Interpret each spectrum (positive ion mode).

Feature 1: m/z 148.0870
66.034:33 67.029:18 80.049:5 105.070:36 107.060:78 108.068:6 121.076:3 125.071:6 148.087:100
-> The ion is C8H10N3+. Confidence 1.00. Retention 9.6 min.

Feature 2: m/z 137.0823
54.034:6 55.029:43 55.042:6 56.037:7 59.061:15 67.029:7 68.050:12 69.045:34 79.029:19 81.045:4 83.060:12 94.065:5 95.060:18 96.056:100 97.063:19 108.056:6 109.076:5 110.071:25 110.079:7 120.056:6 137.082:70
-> The ion is C6H9N4+. Confidence 1.00. Retention 9.6 min.

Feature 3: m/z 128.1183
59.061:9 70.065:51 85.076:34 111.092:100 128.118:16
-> The ion is C6H14N3+. Confidence 1.00. Retention 9.6 min.
Structure candidates for C6H13N3 [M+H]+, most likely first: 0.10 2-(2-methyl-4,5-dihydroimidazol-1-yl)ethanamine, CC1=NCCN1CCN; 0.90 none of these

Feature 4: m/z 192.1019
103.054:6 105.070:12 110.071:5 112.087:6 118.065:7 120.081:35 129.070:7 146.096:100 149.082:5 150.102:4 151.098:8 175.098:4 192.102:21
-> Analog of 2-Hydroxy-N-phenylpropanamide (CC(O)C(=O)Nc1ccccc1); mass difference +26.0157, +C2H2. Formula C11H13NO2, [M+H]+. The formula is firmer than the structure. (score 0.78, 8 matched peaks). Retention 9.6 min.

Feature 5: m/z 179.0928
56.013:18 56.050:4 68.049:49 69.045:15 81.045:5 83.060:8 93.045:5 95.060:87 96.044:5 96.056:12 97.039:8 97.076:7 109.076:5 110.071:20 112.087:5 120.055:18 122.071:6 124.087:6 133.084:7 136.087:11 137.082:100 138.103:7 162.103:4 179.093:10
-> The ion is C8H11N4O+. Confidence 0.98. Retention 9.6 min.

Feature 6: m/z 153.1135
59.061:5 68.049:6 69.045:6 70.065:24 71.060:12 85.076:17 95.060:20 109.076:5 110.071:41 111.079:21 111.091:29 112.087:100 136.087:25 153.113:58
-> The ion is C7H13N4+. Confidence 1.00. Retention 9.6 min.

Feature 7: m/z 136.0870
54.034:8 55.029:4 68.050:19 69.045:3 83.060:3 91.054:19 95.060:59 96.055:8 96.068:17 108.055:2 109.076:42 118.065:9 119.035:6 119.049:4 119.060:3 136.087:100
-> The ion is C7H10N3+. Confidence 1.00. Retention 9.6 min.

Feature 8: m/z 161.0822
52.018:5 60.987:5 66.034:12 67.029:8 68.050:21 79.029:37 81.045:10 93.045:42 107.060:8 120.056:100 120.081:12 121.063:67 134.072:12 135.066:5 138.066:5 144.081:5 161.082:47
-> The ion is C8H9N4+. Confidence 1.00. Retention 9.6 min.

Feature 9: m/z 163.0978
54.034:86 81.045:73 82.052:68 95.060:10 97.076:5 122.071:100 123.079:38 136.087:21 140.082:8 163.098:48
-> The ion is C8H11N4+. Confidence 1.00. Retention 9.6 min.

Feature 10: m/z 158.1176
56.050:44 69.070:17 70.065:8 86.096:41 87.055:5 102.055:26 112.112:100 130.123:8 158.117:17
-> Likely formula C8H15NO2 ([M+H]+, ion C8H16NO2+). Confidence 0.87. Retention 9.6 min.
Structure candidates for C8H15NO2 [M+H]+, most likely first: 0.13 2-(ethenylamino)-4-methylpentanoic acid, C=CNC(CC(C)C)C(=O)O; 0.04 2-methyl-4-(2-methylpropyl)-1,3-oxazolidin-5-one, CC(C)CC1NC(C)OC1=O; 0.83 none of these

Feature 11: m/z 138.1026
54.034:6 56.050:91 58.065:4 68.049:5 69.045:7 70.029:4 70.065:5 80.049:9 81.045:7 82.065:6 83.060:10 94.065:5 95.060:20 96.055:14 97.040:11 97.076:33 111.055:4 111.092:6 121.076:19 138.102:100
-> The ion is C7H12N3+. Confidence 1.00. Retention 9.6 min.

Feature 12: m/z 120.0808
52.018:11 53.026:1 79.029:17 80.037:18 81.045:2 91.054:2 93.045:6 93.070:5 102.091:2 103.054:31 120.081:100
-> The ion is C8H10N+. Confidence 1.00. Retention 9.6 min.

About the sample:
Organism: Mus musculus
MS platform: Q Exactive
Title: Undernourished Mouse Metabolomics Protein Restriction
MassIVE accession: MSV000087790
